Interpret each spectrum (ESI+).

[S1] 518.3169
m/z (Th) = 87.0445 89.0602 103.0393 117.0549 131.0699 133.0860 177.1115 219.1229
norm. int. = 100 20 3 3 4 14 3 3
ion = [C4H7O2+] [C4H9O2+] - - - [C6H13O3+] - -
Result: Ion C22H48NO12+, likely [M+NH4]+ of C22H44O12; structure open. Confidence 1.00. tR 291 s.
Possible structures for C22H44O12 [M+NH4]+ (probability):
CC(=O)OCCOCCOCCOCCOCCOCCOCCOCCOCCOCCO (in silico), p=21%
COC(=O)CCOCCOCCOCCOCCOCCOCCOCCOCCOCCO, p=3%
something else, p=76%

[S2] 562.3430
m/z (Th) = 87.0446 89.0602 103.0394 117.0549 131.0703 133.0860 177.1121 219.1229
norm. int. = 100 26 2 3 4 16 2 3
ion = [C4H7O2+] [C4H9O2+] - - - [C6H13O3+] - -
Result: Ion C24H52NO13+, likely [M+NH4]+ of C24H48O13; structure open. Confidence 1.00. tR 302 s.
Possible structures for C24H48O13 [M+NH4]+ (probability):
CC(=O)OCCOCCOCCOCCOCCOCCOCCOCCOCCOCCOCCO (in silico), p=22%
something else, p=78%

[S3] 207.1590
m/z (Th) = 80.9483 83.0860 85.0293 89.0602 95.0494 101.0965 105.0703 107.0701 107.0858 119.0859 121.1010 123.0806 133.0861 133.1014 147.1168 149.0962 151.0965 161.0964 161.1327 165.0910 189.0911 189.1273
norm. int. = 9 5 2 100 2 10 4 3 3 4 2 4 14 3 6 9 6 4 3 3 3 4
ion = - [C6H11+] - [C4H9O2+ (piece *CCOCCO)] - [C6H13O+ (piece *CCOCCCC)] - - - - - - [C6H13O3+ (piece *CCOCCOCCO)] - - - [C6H15O4+ (piece *OCCOCCOCCO)] - - - - -
Result: Triethylene glycol monobutyl ether, CCCCOCCOCCOCCO; C10H22O4, [M+H]+. No standard was run. Confidence 0.93. tR 310 s.
Possible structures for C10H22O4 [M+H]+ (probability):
Triethylene glycol monobutyl ether, CCCCOCCOCCOCCO, p=93%
something else, p=7%

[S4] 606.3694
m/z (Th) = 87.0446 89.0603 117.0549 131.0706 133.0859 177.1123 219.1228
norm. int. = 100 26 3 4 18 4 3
ion = [C4H7O2+] [C4H9O2+] - - [C6H13O3+] - -
Result: Ion C26H56NO14+, likely [M+NH4]+ of C26H52O14; structure open. Likely class: Carboxylic acids and derivatives. Confidence 1.00. tR 311 s.
Possible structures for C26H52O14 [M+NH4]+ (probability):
CC(=O)OCCOCCOCCOCCOCCOCCOCCOCCOCCOCCOCCOCCO (in silico), p=23%
something else, p=77%

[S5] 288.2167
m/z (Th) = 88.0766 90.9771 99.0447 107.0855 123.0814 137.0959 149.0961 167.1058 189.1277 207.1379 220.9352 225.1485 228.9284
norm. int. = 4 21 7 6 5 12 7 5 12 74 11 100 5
ion = - - [C5H7O2+] [C8H11+] [C8H11O+] [C9H13O+] [C10H13O+] - [C13H17O+ (C2H13NO3 lost)] [C13H19O2+ (C2H11NO2 lost)] - [C13H21O3+ (C2H9NO lost)] -
Result: Ion C15H30NO4+, likely [M+NH4]+ of C15H26O4; structure open. Confidence 0.94. tR 311 s.

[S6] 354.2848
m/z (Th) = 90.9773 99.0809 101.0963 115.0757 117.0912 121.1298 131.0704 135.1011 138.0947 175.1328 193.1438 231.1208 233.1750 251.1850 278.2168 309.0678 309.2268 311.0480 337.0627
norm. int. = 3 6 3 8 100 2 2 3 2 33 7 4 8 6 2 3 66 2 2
ion = - [C6H11O+] - [C6H11O2+] [C6H13O2+] - - - - [C9H19O3+] [C9H21O4+] - - [C12H27O5+] - - [C15H33O6+ (C2H7N lost)] - -
Result: Ion C17H40NO6+, likely [M+NH4]+ of C17H36O6; structure open. Confidence 0.98. tR 328 s.
Possible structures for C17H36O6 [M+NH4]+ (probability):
CCOCC(C)OCC(C)OCC(C)OCC(C)OCC(C)O, p=43%
CCOC(C)COC(C)COC(C)COC(C)COC(C)CO, p=11%
CCOCCCOCCCOCCCOCCCOCCCO (in silico), p=3%
something else, p=43%

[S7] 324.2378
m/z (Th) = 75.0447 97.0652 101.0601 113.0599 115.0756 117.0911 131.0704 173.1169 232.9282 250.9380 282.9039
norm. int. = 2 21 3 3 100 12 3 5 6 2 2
ion = - [C6H9O+] - - [C6H11O2+] [C6H13O2+] - [C9H17O3+] - - -
Result: Ion C15H34NO6+, likely [M+NH4]+ of C15H30O6; structure open. Confidence 0.96. tR 330 s.

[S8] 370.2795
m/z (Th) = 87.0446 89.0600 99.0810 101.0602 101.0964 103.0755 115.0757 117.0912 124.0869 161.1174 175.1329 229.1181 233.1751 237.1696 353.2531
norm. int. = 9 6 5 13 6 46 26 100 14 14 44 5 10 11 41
ion = [C4H7O2+] [C4H9O2+] [C6H11O+] [C5H9O2+] [C6H13O+] [C5H11O2+] [C6H11O2+] [C6H13O2+] - [C8H17O3+] [C9H19O3+] - - [C11H25O5+] [C17H37O7+ (NH3 lost)]
Result: Ion C17H40NO7+, likely [M+NH4]+ of C17H36O7; structure open. Confidence 0.99. tR 336 s.

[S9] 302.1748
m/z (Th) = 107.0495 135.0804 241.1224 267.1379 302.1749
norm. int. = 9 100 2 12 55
ion = [C7H7O+] [C9H11O+] - [C18H19O2+ (H2O + NH3 lost)] [precursor]
Result: The ion is C18H24NO3+. Likely class: Benzene and substituted derivatives. Confidence 1.00. tR 350 s.

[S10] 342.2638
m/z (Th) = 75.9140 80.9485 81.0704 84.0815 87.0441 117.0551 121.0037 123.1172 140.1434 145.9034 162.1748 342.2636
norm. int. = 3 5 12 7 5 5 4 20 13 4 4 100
ion = - - [C6H9+] [C5H10N+] [C4H7O2+] [C5H9O3+] - [C9H15+] [C9H18N+] - - [precursor]
Result: The ion is C19H36NO4+. Confidence 1.00. tR 363 s.

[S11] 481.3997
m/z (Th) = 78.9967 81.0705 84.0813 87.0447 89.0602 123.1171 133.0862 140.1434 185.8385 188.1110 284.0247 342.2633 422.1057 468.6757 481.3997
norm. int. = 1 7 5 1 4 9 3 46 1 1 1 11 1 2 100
ion = - [C6H9+] [C5H10N+] - - [C9H15+] - [C9H18N+] - - - - - - [precursor]
Result: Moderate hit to Bis(2,2,6,6-tetramethyl-4-piperidyl)sebacate, CC1(C)CC(OC(=O)CCCCCCCCC(=O)OC2CC(C)(C)NC(C)(C)C2)CC(C)(C)N1; C28H52N2O4 as [M+H]+. The formula is firmer than the structure. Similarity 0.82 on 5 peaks. tR 365 s.

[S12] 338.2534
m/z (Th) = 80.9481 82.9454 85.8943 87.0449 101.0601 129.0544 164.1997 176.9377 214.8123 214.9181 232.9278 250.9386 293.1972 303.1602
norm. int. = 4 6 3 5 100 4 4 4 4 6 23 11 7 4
ion = - - - [C4H7O2+] [C5H9O2+] - - - - - - - [C14H29O6+ (C2H7N lost)] -
Result: Ion C16H36NO6+, likely [M+NH4]+ of C16H32O6; structure open. Confidence 0.94. tR 375 s.

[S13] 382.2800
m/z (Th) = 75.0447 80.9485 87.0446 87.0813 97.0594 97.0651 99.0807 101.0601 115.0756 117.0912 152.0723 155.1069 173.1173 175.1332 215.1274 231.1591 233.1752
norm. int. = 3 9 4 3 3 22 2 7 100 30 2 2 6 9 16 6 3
ion = - - - - - [C6H9O+] - [C5H9O2+] [C6H11O2+] [C6H13O2+] - - [C9H17O3+] [C9H19O3+] - - -
Result: Ion C18H40NO7+, likely [M+NH4]+ of C18H36O7; structure open. Likely class: Organooxygen compounds. Confidence 0.97. tR 378 s.
Possible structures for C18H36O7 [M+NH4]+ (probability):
CC(O)COC(C)COC(C)COC(C)COC(C)COCC1CO1 (in silico), p=7%
CC(O)COC(C)COCC(C)OCC(C)OCC1COC(C)(C)O1, p=4%
CC(=O)COCC(C)OCC(C)OCC(C)OCC(C)OCC(C)O (in silico), p=3%
something else, p=86%

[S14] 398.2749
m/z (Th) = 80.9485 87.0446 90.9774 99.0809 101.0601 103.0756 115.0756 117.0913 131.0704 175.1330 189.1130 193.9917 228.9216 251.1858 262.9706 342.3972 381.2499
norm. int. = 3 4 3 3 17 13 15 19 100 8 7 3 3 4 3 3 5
ion = - - - - [C5H9O2+] [C5H11O2+] [C6H11O2+] [C6H13O2+] [C6H11O3+] [C9H19O3+] [C9H17O4+] - - [C12H27O5+] - - [C18H37O8+ (NH3 lost)]
Result: Ion C18H40NO8+, likely [M+NH4]+ of C18H36O8; structure open. Likely class: Organooxygen compounds. Confidence 0.94. tR 380 s.
Possible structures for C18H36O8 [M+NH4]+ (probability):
CC(O)COC(C)COC(C)COC(C)COC(C)COC(C)C(=O)O (in silico), p=14%
CC(O)COC(C)COC(C)COC(C)C(=O)OC(C)COC(C)CO, p=5%
something else, p=81%

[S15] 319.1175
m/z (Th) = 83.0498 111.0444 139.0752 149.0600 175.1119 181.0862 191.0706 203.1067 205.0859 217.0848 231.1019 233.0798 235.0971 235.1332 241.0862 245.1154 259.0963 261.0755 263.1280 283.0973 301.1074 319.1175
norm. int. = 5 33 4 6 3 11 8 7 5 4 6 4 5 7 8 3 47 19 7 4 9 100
ion = [C5H7O+] [C6H7O2+] [C8H11O2+] [C9H9O2+] [C12H15O+] [C10H13O3+] [C11H11O3+] [C13H15O2+] [C12H13O3+] - [C14H15O3+ (C3H4O3 lost)] - [C13H15O4+ (C4H4O2 lost)] [C14H19O3+ (C3O3 lost)] [C15H13O3+ (C2H6O3 lost)] - [C15H15O4+ (C2H4O2 lost)] [C14H13O5+ (C3H6O lost)] [C15H19O4+ (C2O2 lost)] [C17H15O4+ (2 H2O lost)] [C17H17O5+ (H2O lost)] [precursor]
Result: Ion C17H19O6+, likely [M+H]+ of C17H18O6; structure open. Confidence 0.81. tR 386 s.

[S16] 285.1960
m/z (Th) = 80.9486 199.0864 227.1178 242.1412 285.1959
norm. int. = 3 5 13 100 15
ion = - [C12H11N2O+ (C6H14 lost)] [C14H15N2O+ (C4H10 lost)] [C15H18N2O+•] [precursor]
Result: Ion C18H25N2O+, likely [M+H]+ of C18H24N2O; structure open. Confidence 0.96. tR 391 s.

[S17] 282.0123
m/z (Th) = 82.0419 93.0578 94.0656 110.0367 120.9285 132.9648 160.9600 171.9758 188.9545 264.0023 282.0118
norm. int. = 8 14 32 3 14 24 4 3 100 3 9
ion = - [C6H7N+•] [C6H8N+] - [C2H2BrO+] [C4H6Br+] [C5H6BrO+] - [C6H6BrO2+ (C6H7N lost)] - [precursor]
Result: Ion formula probably C12H13BrNO2+. Confidence 0.74. tR 404 s.

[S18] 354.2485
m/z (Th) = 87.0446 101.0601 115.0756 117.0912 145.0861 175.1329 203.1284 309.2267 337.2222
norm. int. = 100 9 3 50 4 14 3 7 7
ion = [C4H7O2+] [C5H9O2+] - [C6H13O2+] [C7H13O3+] [C9H19O3+] - [C15H33O6+ (CH3NO lost)] [C16H33O7+ (NH3 lost)]
Result: Ion C16H36NO7+, likely [M+NH4]+ of C16H32O7; structure open. Confidence 0.99. tR 405 s.
Possible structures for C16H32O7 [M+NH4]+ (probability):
CC(O)COC(C)COC(C)COC(C)COC(C)COC=O (in silico), p=8%
O=COCCCOCCCOCCCOCCCOCCCO (in silico), p=6%
something else, p=86%

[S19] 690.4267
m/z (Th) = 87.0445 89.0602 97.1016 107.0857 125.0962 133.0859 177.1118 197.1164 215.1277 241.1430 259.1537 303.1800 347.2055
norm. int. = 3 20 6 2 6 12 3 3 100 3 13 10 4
ion = - [C4H9O2+] [C7H13+] - [C8H13O+] [C6H13O3+] - - [C11H19O4+] - [C13H23O5+] [C15H27O6+] -
Result: Ion C31H64NO15+, likely [M+NH4]+ of C31H60O15; structure open. Confidence 0.98. tR 408 s.
Possible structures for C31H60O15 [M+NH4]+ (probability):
O=C(O)CCCCCCCC(=O)OCCOCCOCCOCCOCCOCCOCCOCCOCCOCCOCCO (in silico), p=20%
something else, p=80%

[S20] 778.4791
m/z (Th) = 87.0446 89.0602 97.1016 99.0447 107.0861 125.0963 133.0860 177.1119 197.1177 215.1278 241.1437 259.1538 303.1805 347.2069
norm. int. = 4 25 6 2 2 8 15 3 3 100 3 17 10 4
ion = [C4H7O2+] [C4H9O2+] [C7H13+] - - [C8H13O+] [C6H13O3+] - - [C11H19O4+] - [C13H23O5+] [C15H27O6+] [C17H31O7+]
Result: Ion C35H72NO17+, likely [M+NH4]+ of C35H68O17; structure open. Confidence 0.99. tR 417 s.
Possible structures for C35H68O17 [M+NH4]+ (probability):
O=C(O)CCCCCCCC(=O)OCCOCCOCCOCCOCCOCCOCCOCCOCCOCCOCCOCCOCCO (in silico), p=22%
something else, p=78%

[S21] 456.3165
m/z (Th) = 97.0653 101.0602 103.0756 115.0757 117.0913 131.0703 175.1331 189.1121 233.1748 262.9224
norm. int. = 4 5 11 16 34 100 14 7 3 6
ion = - [C5H9O2+] [C5H11O2+] [C6H11O2+] [C6H13O2+] [C6H11O3+] [C9H19O3+] [C9H17O4+] - -
Result: Ion C21H46NO9+, likely [M+NH4]+ of C21H42O9; structure open. Confidence 0.98. tR 424 s.
Possible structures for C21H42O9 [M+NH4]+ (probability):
CC(O)COC(C)COC(C)COC(C)COC(C)COC(C)COC(C)C(=O)O (in silico), p=19%
CC(O)COC(C)COC(C)COC(C)COC(C)COC(C)COCCC(=O)O, p=8%
something else, p=73%

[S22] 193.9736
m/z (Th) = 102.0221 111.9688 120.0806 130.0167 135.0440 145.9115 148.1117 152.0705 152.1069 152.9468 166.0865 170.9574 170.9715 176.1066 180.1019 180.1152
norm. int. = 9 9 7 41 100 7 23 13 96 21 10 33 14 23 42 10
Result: Unknown. tR 429 s.

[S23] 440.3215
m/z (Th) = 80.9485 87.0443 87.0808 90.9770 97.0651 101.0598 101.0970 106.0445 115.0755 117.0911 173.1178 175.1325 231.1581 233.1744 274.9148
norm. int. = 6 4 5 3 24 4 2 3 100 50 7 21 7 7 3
ion = - - [C5H11O+] - [C6H9O+] [C5H9O2+] - - [C6H11O2+] [C6H13O2+] [C9H17O3+] [C9H19O3+] - [C12H25O4+] -
Result: Ion C21H46NO8+, likely [M+NH4]+ of C21H42O8; structure open. Confidence 0.98. tR 430 s.
Possible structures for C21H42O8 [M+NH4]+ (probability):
CC(O)COC(C)COC(C)COC(C)COC(C)COC(C)COCC1CO1 (in silico), p=13%
something else, p=87%

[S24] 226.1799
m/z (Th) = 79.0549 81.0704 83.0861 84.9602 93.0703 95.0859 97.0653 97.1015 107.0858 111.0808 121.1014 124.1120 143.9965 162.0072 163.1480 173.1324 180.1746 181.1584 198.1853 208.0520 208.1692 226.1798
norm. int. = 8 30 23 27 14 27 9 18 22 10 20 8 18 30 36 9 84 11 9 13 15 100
ion = [C6H7+] [C6H9+] [C6H11+] - [C7H9+] [C7H11+] [C6H9O+] [C7H13+] [C8H11+] [C7H11O+] [C9H13+] [C8H14N+] - - [C12H19+ (CH5NO2 lost)] [C13H17+ (2 H2O + NH3 lost)] [C12H22N+ (CH2O2 lost)] [C12H21O+ (CH3NO lost)] [C12H24NO+ (CO lost)] - [C13H22NO+ (H2O lost)] [precursor]
Result: The ion is C13H24NO2+. Confidence 1.00. tR 439 s.
Possible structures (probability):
13-amino-13-oxotridecanoic acid, NC(=O)CCCCCCCCCCCC(=O)O as [M+H-H2O]+ (in silico), p=7%
12-cyanododecanoic acid, N#CCCCCCCCCCCCC(=O)O as [M+H]+, p=4%
something else, p=89%

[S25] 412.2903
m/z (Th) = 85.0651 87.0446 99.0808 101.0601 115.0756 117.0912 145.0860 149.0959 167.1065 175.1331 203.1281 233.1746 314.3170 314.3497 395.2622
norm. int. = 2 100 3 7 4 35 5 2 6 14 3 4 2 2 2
ion = - [C4H7O2+] - [C5H9O2+] [C6H11O2+] [C6H13O2+] [C7H13O3+] - [C10H15O2+] [C9H19O3+] - - - - -
Result: Ion C19H42NO8+, likely [M+NH4]+ of C19H38O8; structure open. Confidence 0.96. tR 462 s.
Possible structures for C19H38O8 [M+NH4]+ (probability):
CC(O)COC(C)COC(C)COC(C)COC(C)COC(C)COC=O (in silico), p=14%
CC(COC(C)COC(C)COC(C)COC(C)COC(C)CO)OC=O (in silico), p=6%
something else, p=80%

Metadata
Acquired on: Q Exactive
Run type: blank
Study: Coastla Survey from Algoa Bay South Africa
